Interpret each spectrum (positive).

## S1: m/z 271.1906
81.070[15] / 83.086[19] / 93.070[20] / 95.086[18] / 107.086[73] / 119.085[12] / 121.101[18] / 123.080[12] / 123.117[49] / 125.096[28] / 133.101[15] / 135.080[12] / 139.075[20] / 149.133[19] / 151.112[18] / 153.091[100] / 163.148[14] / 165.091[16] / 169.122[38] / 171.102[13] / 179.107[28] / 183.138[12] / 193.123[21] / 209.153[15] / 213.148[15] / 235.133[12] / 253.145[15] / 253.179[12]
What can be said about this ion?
Ion C15H27O4+, likely [M+H]+ of C15H26O4; structure open. (p = 0.70). RT = 4.5 min.
Peak formulas, by exact mass: 81.070 C6H9+ loss of C9H18O4 | 83.086 C6H11+ loss of C9H16O4 | 93.070 C7H9+ loss of C8H18O4 | 95.086 C7H11+ loss of C8H16O4 | 107.086 C8H11+ loss of C7H16O4 | 119.085 C9H11+ loss of C6H16O4 | 121.101 C9H13+ loss of C6H14O4 | 123.080 C8H11O+ loss of C7H16O3 | 123.117 C9H15+ loss of C6H12O4 | 125.096 C8H13O+ loss of C7H14O3 | 133.101 C10H13+ loss of C5H14O4 | 135.080 C9H11O+ loss of C6H16O3 | 139.075 C8H11O2+ loss of C7H16O2 | 149.133 C11H17+ loss of C4H10O4 | 151.112 C10H15O+ loss of C5H12O3 | 153.091 C9H13O2+ loss of C6H14O2 | 163.148 C12H19+ loss of C3H8O4 | 169.122 C10H17O2+ loss of C5H10O2 | 171.102 C9H15O3+ loss of C6H12O | 183.138 C11H19O2+ loss of C4H8O2 | 193.123 C12H17O2+ loss of C3H10O2 | 209.153 C13H21O2+ loss of C2H6O2 | 213.148 C12H21O3+ loss of C3H6O | 253.179 C15H25O3+ loss of H2O

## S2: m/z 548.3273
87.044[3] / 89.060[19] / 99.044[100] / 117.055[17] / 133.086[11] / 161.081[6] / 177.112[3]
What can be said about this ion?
Ion C23H50NO13+, likely [M+NH4]+ of C23H46O13; structure open. (p = 0.96). RT = 4.6 min.
Possible structures for C23H46O13 [M+NH4]+ (probability): O=C(O)CCOCCOCCOCCOCCOCCOCCOCCOCCOCCOCCO (13%) | O=C(CCOCCOCCOCCOCCOCCOCCOCCOCCOCCO)OCCO (in silico) (8%) | not listed (79%)
Peak formulas, by exact mass: 89.060 C4H9O2+ | 99.044 C5H7O2+ | 117.055 C5H9O3+ | 133.086 C6H13O3+ | 161.081 C7H13O4+

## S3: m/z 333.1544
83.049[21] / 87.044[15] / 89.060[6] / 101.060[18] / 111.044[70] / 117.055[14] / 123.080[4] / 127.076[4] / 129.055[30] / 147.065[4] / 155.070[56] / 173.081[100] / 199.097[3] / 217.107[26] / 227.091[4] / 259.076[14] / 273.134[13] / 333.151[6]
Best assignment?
Best ion formula, uncertain: C15H25O8+. (p = 0.78). RT = 4.7 min.
Peak formulas, by exact mass: 83.049 C5H7O+ | 87.044 C4H7O2+ | 89.060 C4H9O2+ | 101.060 C5H9O2+ | 111.044 C6H7O2+ | 117.055 C5H9O3+ | 129.055 C6H9O3+ | 147.065 C6H11O4+ loss of C9H14O4 | 155.070 C8H11O3+ loss of C7H14O5 | 173.081 C8H13O4+ loss of C7H12O4 | 217.107 C10H17O5+ loss of C5H8O3 | 227.091 C11H15O5+ loss of C4H10O3 | 273.134 C13H21O6+ loss of C2H4O2 | 333.151 C15H25O8+ (precursor)

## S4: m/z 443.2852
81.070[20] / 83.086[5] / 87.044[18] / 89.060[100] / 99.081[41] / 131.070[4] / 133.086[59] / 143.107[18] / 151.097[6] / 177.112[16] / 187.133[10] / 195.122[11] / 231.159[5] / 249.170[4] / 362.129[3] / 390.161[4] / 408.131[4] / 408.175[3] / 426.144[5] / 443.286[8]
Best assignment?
Ion C20H43O10+, likely [M+H]+ of C20H42O10; structure open. Class: Organooxygen compounds. (p = 0.97). RT = 5.0 min.
Possible structures for C20H42O10 [M+H]+ (probability): CCC(CO)(COCCOCCOCCO)COCCOCCOCCOCCO (in silico) (8%) | CCC(COCCOCCO)(COCCOCCO)COCCOCCOCCO (7%) | CCC(O)COCCOCCOCCOCCOCCOCCOCCOCCO (4%) | OCCOCCOCCOCCOCCCCC(O)COCCOCCOCCO (in silico) (3%) | not listed (78%)
Peak formulas, by exact mass: 81.070 C6H9+ | 83.086 C6H11+ | 87.044 C4H7O2+ | 89.060 C4H9O2+ | 99.081 C6H11O+ | 131.070 C6H11O3+ | 133.086 C6H13O3+ | 143.107 C8H15O2+ | 151.097 C6H15O4+ | 177.112 C8H17O4+ | 187.133 C10H19O3+ | 195.122 C8H19O5+ | 231.159 C12H23O4+ | 443.286 C20H43O10+ (precursor)

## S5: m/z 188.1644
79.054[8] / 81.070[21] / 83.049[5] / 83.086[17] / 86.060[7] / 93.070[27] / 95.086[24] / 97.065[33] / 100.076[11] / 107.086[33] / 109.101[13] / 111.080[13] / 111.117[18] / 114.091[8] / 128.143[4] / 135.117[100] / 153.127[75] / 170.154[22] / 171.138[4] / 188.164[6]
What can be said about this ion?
The ion is C10H22NO2+. (p = 1.00). RT = 5.2 min.
Peak formulas, by exact mass: 79.054 C6H7+ loss of C4H15NO2 | 81.070 C6H9+ loss of C4H13NO2 | 83.049 C5H7O+ loss of C5H15NO | 83.086 C6H11+ loss of C4H11NO2 | 86.060 C4H8NO+ loss of C6H14O | 93.070 C7H9+ loss of C3H13NO2 | 95.086 C7H11+ loss of C3H11NO2 | 97.065 C6H9O+ loss of C4H13NO | 100.076 C5H10NO+ loss of C5H12O | 107.086 C8H11+ loss of C2H11NO2 | 109.101 C8H13+ loss of C2H9NO2 | 111.080 C7H11O+ loss of C3H11NO | 111.117 C8H15+ loss of C2H7NO2 | 114.091 C6H12NO+ loss of C4H10O | 128.143 C8H18N+ loss of C2H4O2 | 135.117 C10H15+ loss of 2 H2O + NH3 | 153.127 C10H17O+ loss of H2O + NH3 | 170.154 C10H20NO+ loss of H2O | 188.164 C10H22NO2+ (precursor)

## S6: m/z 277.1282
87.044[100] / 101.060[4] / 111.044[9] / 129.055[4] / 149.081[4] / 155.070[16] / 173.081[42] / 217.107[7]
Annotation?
Ion C12H21O7+, likely [M+H]+ of C12H20O7; structure open. Class: Carboxylic acids and derivatives. (p = 0.98). RT = 5.2 min.
Possible structures for C12H20O7 [M+H]+ (probability): 6-[2-(2-acetyloxyethoxy)ethoxy]-6-oxohexanoic acid, CC(=O)OCCOCCOC(=O)CCCCC(=O)O (in silico) (19%) | not listed (81%)
Peak formulas, by exact mass: 87.044 C4H7O2+ loss of C8H14O5 | 111.044 C6H7O2+ loss of C6H14O5 | 155.070 C8H11O3+ loss of C4H10O4 | 173.081 C8H13O4+ loss of C4H8O3 | 217.107 C10H17O5+ loss of C2H4O2

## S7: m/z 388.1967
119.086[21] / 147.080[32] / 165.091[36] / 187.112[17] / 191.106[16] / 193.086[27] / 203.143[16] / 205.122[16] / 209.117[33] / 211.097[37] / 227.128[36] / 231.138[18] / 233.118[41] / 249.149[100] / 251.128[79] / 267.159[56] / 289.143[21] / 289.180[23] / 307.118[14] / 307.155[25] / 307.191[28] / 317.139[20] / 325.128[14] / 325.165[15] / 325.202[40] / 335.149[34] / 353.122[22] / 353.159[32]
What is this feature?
Ion C18H30NO8+, likely [M+NH4]+ of C18H26O8; structure open. (p = 0.92). RT = 5.3 min.
Peak formulas, by exact mass: 119.086 C9H11+ | 147.080 C10H11O+ | 165.091 C10H13O2+ | 187.112 C13H15O+ | 191.106 C12H15O2+ loss of C6H15NO6 | 193.086 C11H13O3+ loss of C7H17NO5 | 203.143 C14H19O+ loss of C4H11NO7 | 205.122 C13H17O2+ loss of C5H13NO6 | 209.117 C12H17O3+ loss of C6H13NO5 | 211.097 C11H15O4+ loss of C7H15NO4 | 227.128 C12H19O4+ loss of C6H11NO4 | 231.138 C15H19O2+ loss of C3H11NO6 | 249.149 C15H21O3+ loss of C3H9NO5 | 251.128 C14H19O4+ loss of C4H11NO4 | 267.159 C15H23O4+ loss of C3H7NO4 | 289.143 C17H21O4+ loss of CH9NO4 | 307.118 C16H19O6+ loss of C2H11NO2 | 307.155 C17H23O5+ loss of CH7NO3 | 317.139 C18H21O5+ loss of H9NO3 | 325.128 C16H21O7+ loss of C2H9NO | 325.165 C17H25O6+ loss of CH5NO2 | 335.149 C18H23O6+ loss of 2 H2O + NH3 | 353.159 C18H25O7+ loss of H2O + NH3

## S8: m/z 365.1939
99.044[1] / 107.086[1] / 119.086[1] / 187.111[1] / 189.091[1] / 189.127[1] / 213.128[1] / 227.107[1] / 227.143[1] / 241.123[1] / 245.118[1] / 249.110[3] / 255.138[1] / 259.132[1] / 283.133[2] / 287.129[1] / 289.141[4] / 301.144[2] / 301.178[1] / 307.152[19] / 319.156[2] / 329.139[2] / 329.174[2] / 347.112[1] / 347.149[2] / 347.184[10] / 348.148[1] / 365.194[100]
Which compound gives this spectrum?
Ion C18H30NaO6+, likely [M+Na]+ of C18H30O6; structure open. (p = 0.95). RT = 5.4 min.
Peak formulas, by exact mass: 99.044 C5H7O2+ | 107.086 C8H11+ | 119.086 C9H11+ | 187.111 C13H15O+ loss of C5H15NaO5 | 189.091 C12H13O2+ loss of C6H17NaO4 | 189.127 C13H17O+ loss of C5H13NaO5 | 213.128 C15H17O+ loss of C3H13NaO5 | 227.107 C15H15O2+ loss of C3H15NaO4 | 227.143 C16H19O+ loss of C2H11NaO5 | 241.123 C16H17O2+ loss of C2H13NaO4 | 245.118 C15H17O3+ loss of C3H13NaO3 | 249.110 C12H18NaO4+ loss of C6H12O2 | 255.138 C17H19O2+ loss of CH11NaO4 | 259.132 C16H19O3+ loss of C2H11NaO3 | 289.141 C15H22NaO4+ loss of C3H8O2 | 301.178 C17H26NaO3+ loss of CH2O2 + H2O | 307.152 C15H24NaO5+ loss of C3H6O | 347.184 C18H28NaO5+ loss of H2O | 365.194 C18H30NaO6+ (precursor)

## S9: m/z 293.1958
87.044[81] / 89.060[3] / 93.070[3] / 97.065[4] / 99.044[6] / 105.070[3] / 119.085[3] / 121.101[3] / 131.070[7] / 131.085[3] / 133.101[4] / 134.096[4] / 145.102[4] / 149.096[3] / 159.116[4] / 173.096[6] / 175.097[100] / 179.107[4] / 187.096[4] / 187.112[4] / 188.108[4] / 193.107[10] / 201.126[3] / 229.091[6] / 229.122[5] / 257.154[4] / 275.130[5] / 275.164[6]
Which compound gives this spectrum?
Ion C14H29O6+, likely [M+H]+ of C14H28O6; structure open. (p = 0.96). RT = 5.4 min.
Peak formulas, by exact mass: 87.044 C4H7O2+ | 97.065 C6H9O+ loss of C8H20O5 | 99.044 C5H7O2+ loss of C9H22O4 | 131.070 C6H11O3+ loss of C8H18O3 | 133.101 C10H13+ loss of C4H16O6 | 145.102 C11H13+ loss of C3H16O6 | 175.097 C8H15O4+ loss of C6H14O2 | 179.107 C11H15O2+ loss of C3H14O4 | 193.107 C8H17O5+ loss of C6H12O

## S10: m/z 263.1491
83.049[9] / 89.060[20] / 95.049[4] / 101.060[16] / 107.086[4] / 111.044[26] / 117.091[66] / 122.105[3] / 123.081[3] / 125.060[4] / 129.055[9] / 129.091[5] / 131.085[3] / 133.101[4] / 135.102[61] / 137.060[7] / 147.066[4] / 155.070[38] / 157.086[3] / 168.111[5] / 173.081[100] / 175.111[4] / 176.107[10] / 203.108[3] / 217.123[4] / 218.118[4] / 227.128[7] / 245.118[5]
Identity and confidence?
Ion C12H23O6+, likely [M+H]+ of C12H22O6; structure open. (p = 1.00). RT = 5.5 min.
Possible structures for C12H22O6 [M+H]+ (probability): 6-[2-(2-ethoxyethoxy)ethoxy]-6-oxohexanoic acid, CCOCCOCCOC(=O)CCCCC(=O)O (in silico) (19%) | not listed (81%)
Peak formulas, by exact mass: 83.049 C5H7O+ loss of C7H16O5 | 89.060 C4H9O2+ loss of C8H14O4 | 95.049 C6H7O+ loss of C6H16O5 | 101.060 C5H9O2+ loss of C7H14O4 | 107.086 C8H11+ loss of C4H12O6 | 111.044 C6H7O2+ loss of C6H16O4 | 117.091 C6H13O2+ loss of C6H10O4 | 129.055 C6H9O3+ loss of C6H14O3 | 129.091 C7H13O2+ loss of C5H10O4 | 135.102 C6H15O3+ loss of C6H8O3 | 137.060 C8H9O2+ loss of C4H14O4 | 173.081 C8H13O4+ loss of C4H10O2 | 227.128 C12H19O4+ loss of 2 H2O

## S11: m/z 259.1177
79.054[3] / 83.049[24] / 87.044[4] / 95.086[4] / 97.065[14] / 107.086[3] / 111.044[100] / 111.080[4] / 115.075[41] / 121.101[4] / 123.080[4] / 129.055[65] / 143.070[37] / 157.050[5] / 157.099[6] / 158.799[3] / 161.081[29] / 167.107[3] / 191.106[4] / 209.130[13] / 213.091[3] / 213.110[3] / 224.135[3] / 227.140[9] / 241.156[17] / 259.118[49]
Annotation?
The ion is C12H19O6+. (p = 0.99). RT = 5.5 min.
Peak formulas, by exact mass: 83.049 C5H7O+ loss of C7H12O5 | 87.044 C4H7O2+ loss of C8H12O4 | 95.086 C7H11+ loss of C5H8O6 | 97.065 C6H9O+ loss of C6H10O5 | 111.044 C6H7O2+ loss of C6H12O4 | 111.080 C7H11O+ loss of C5H8O5 | 115.075 C6H11O2+ loss of C6H8O4 | 123.080 C8H11O+ loss of C4H8O5 | 129.055 C6H9O3+ loss of C6H10O3 | 143.070 C7H11O3+ loss of C5H8O3 | 157.050 C7H9O4+ loss of C5H10O2 | 161.081 C7H13O4+ loss of C5H6O2 | 259.118 C12H19O6+ (precursor)

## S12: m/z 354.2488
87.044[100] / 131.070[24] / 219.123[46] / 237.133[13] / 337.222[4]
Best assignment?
Ion C16H36NO7+, likely [M+NH4]+ of C16H32O7; structure open. (p = 0.99). RT = 5.6 min.
Peak formulas, by exact mass: 87.044 C4H7O2+ | 131.070 C6H11O3+ | 237.133 C10H21O6+ loss of C6H15NO

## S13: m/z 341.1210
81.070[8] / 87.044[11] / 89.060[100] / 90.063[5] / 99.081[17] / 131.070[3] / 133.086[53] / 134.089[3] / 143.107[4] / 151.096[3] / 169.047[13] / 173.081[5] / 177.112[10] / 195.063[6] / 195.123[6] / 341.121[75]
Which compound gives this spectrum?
Ion C14H22NaO8+, likely [M+Na]+ of C14H22O8; structure open. (p = 0.97). RT = 5.6 min.
Peak formulas, by exact mass: 81.070 C6H9+ | 87.044 C4H7O2+ | 89.060 C4H9O2+ | 99.081 C6H11O+ | 133.086 C6H13O3+ | 143.107 C8H15O2+ loss of C6H7NaO6 | 169.047 C6H10NaO4+ loss of C8H12O4 | 173.081 C8H13O4+ loss of C6H9NaO4 | 177.112 C8H17O4+ loss of C6H5NaO4 | 195.063 C8H12NaO4+ loss of C6H10O4 | 195.123 C8H19O5+ loss of C6H3NaO3 | 341.121 C14H22NaO8+ (precursor)

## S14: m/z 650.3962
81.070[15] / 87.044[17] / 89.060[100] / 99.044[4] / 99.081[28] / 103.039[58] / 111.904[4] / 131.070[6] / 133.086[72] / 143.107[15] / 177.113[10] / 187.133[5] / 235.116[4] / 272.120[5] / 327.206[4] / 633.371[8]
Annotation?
Ion C28H60NO15+, likely [M+NH4]+ of C28H56O15; structure open. (p = 0.96). RT = 5.7 min.
Peak formulas, by exact mass: 81.070 C6H9+ | 87.044 C4H7O2+ | 89.060 C4H9O2+ | 99.081 C6H11O+ | 103.039 C4H7O3+ | 131.070 C6H11O3+ | 133.086 C6H13O3+ | 143.107 C8H15O2+ | 177.113 C8H17O4+ | 187.133 C10H19O3+ | 633.371 C28H57O15+ loss of NH3

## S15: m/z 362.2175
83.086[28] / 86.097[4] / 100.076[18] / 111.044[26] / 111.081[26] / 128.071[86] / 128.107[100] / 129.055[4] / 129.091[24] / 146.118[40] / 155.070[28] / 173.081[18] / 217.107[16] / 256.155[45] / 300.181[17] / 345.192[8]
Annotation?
The ion is C17H32NO7+. Class: Fatty Acyls. (p = 0.99). RT = 5.7 min.
Peak formulas, by exact mass: 83.086 C6H11+ | 100.076 C5H10NO+ | 111.044 C6H7O2+ | 111.081 C7H11O+ | 128.071 C6H10NO2+ | 128.107 C7H14NO+ | 129.091 C7H13O2+ | 146.118 C7H16NO2+ | 155.070 C8H11O3+ | 173.081 C8H13O4+ loss of C9H19NO3 | 217.107 C10H17O5+ loss of C7H15NO2 | 256.155 C13H22NO4+ loss of C4H10O3 | 300.181 C15H26NO5+ loss of C2H6O2 | 345.192 C17H29O7+ loss of NH3

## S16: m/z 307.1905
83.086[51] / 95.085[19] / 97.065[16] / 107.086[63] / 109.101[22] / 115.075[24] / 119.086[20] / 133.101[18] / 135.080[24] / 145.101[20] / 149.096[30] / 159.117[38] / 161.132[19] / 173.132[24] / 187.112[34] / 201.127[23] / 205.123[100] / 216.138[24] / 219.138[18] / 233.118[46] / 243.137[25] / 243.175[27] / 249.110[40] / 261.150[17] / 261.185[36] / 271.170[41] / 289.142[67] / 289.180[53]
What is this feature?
The ion is C18H27O4+. (p = 1.00). RT = 5.8 min.
Peak formulas, by exact mass: 83.086 C6H11+ | 95.085 C7H11+ | 97.065 C6H9O+ | 107.086 C8H11+ | 109.101 C8H13+ loss of C10H14O4 | 115.075 C6H11O2+ loss of C12H16O2 | 119.086 C9H11+ loss of C9H16O4 | 133.101 C10H13+ loss of C8H14O4 | 135.080 C9H11O+ loss of C9H16O3 | 145.101 C11H13+ loss of C7H14O4 | 149.096 C10H13O+ loss of C8H14O3 | 159.117 C12H15+ loss of C6H12O4 | 161.132 C12H17+ loss of C6H10O4 | 173.132 C13H17+ loss of C5H10O4 | 187.112 C13H15O+ loss of C5H12O3 | 201.127 C14H17O+ loss of C4H10O3 | 205.123 C13H17O2+ loss of C5H10O2 | 219.138 C14H19O2+ loss of C4H8O2 | 233.118 C14H17O3+ loss of C4H10O | 243.137 C16H19O2+ loss of C2H8O2 | 243.175 C17H23O+ loss of CH2O2 + H2O | 261.150 C16H21O3+ loss of C2H6O | 261.185 C17H25O2+ loss of CH2O2 | 271.170 C18H23O2+ loss of 2 H2O | 289.180 C18H25O3+ loss of H2O

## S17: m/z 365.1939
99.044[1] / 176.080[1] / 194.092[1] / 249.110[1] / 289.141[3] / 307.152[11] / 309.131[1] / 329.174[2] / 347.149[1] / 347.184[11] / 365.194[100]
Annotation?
Ion C18H30NaO6+, likely [M+Na]+ of C18H30O6; structure open. (p = 0.97). RT = 5.8 min.
Possible structures for C18H30O6 [M+Na]+ (probability): 2,3-Dinor-TXB2 (LMFA03030003), CCCCCC(O)C=CC1OC(O)CC(O)C1CC=CCC(=O)O (6%) | 2,3-Dinor-6-keto-prostaglandin F1 a, CCCCCC(O)C=CC1C(O)CC(O)C1CC(=O)CCC(=O)O (5%) | not listed (89%)
Peak formulas, by exact mass: 99.044 C5H7O2+ | 249.110 C12H18NaO4+ loss of C6H12O2 | 289.141 C15H22NaO4+ loss of C3H8O2 | 307.152 C15H24NaO5+ loss of C3H6O | 309.131 C14H22NaO6+ loss of C4H8 | 347.184 C18H28NaO5+ loss of H2O | 365.194 C18H30NaO6+ (precursor)

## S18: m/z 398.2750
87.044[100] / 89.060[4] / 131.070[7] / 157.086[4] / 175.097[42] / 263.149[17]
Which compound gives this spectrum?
Ion C18H40NO8+, likely [M+NH4]+ of C18H36O8; structure open. (p = 0.99). RT = 5.8 min.
Peak formulas, by exact mass: 87.044 C4H7O2+ | 131.070 C6H11O3+ | 175.097 C8H15O4+

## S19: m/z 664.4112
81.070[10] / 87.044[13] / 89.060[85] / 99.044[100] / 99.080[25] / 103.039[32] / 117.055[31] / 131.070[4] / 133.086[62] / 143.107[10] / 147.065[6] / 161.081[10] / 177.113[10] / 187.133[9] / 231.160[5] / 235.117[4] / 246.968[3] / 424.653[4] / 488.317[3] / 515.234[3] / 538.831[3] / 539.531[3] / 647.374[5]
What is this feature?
Ion C29H62NO15+, likely [M+NH4]+ of C29H58O15; structure open. (p = 0.95). RT = 5.9 min.
Peak formulas, by exact mass: 81.070 C6H9+ | 87.044 C4H7O2+ | 89.060 C4H9O2+ | 99.044 C5H7O2+ | 99.080 C6H11O+ | 103.039 C4H7O3+ | 117.055 C5H9O3+ | 131.070 C6H11O3+ | 133.086 C6H13O3+ | 143.107 C8H15O2+ | 147.065 C6H11O4+ | 161.081 C7H13O4+ | 177.113 C8H17O4+ | 187.133 C10H19O3+ | 235.117 C10H19O6+

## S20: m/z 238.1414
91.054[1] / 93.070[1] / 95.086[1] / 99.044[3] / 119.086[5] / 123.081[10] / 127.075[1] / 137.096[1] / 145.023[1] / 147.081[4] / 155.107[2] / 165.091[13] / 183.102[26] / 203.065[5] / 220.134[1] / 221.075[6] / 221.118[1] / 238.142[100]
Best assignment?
The ion is C11H21NNaO3+. Another ion of the same compound would help confirm this. (p = 0.95). RT = 5.9 min.
Peak formulas, by exact mass: 95.086 C7H11+ loss of C4H10NNaO3 | 99.044 C5H7O2+ loss of C6H14NNaO | 119.086 C9H11+ loss of C2H10NNaO3 | 123.081 C8H11O+ loss of C3H10NNaO2 | 127.075 C7H11O2+ loss of C4H10NNaO | 147.081 C10H11O+ loss of CH10NNaO2 | 155.107 C9H15O2+ loss of C2H6NNaO | 165.091 C10H13O2+ loss of CH8NNaO | 183.102 C10H15O3+ loss of CH6NNa | 238.142 C11H21NNaO3+ (precursor)

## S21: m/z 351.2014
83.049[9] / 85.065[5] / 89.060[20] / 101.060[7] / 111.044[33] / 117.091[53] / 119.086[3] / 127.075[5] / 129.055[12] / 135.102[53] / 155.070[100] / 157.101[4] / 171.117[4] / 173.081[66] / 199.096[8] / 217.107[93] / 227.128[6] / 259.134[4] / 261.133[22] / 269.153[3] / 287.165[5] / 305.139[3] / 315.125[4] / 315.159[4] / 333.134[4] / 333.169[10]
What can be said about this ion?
Ion C16H31O8+, likely [M+H]+ of C16H30O8; structure open. (p = 0.99). RT = 5.9 min.
Peak formulas, by exact mass: 83.049 C5H7O+ | 85.065 C5H9O+ | 89.060 C4H9O2+ | 101.060 C5H9O2+ | 111.044 C6H7O2+ | 117.091 C6H13O2+ | 127.075 C7H11O2+ | 129.055 C6H9O3+ | 135.102 C6H15O3+ | 155.070 C8H11O3+ loss of C8H20O5 | 173.081 C8H13O4+ loss of C8H18O4 | 217.107 C10H17O5+ loss of C6H14O3 | 261.133 C12H21O6+ loss of C4H10O2

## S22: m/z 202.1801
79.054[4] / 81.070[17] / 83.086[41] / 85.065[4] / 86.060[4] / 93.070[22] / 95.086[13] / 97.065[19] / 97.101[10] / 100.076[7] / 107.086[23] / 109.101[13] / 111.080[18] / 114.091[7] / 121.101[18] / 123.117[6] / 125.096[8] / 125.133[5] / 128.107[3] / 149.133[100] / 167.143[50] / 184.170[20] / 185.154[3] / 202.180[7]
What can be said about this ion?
The ion is C11H24NO2+. (p = 1.00). RT = 6.0 min.
Peak formulas, by exact mass: 79.054 C6H7+ loss of C5H17NO2 | 81.070 C6H9+ loss of C5H15NO2 | 83.086 C6H11+ loss of C5H13NO2 | 86.060 C4H8NO+ loss of C7H16O | 93.070 C7H9+ loss of C4H15NO2 | 95.086 C7H11+ loss of C4H13NO2 | 97.065 C6H9O+ loss of C5H15NO | 97.101 C7H13+ loss of C4H11NO2 | 100.076 C5H10NO+ loss of C6H14O | 107.086 C8H11+ loss of C3H13NO2 | 109.101 C8H13+ loss of C3H11NO2 | 111.080 C7H11O+ loss of C4H13NO | 114.091 C6H12NO+ loss of C5H12O | 121.101 C9H13+ loss of C2H11NO2 | 123.117 C9H15+ loss of C2H9NO2 | 125.096 C8H13O+ loss of C3H11NO | 125.133 C9H17+ loss of C2H7NO2 | 149.133 C11H17+ loss of 2 H2O + NH3 | 167.143 C11H19O+ loss of H2O + NH3 | 184.170 C11H22NO+ loss of H2O | 202.180 C11H24NO2+ (precursor)

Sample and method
Source given for the study: environmental samples
Acquired on: Q Exactive
Material: reef water dissolved organic matter
Setting: coral reef
Dataset: Moorea2021 Diel PearlJam Recharge
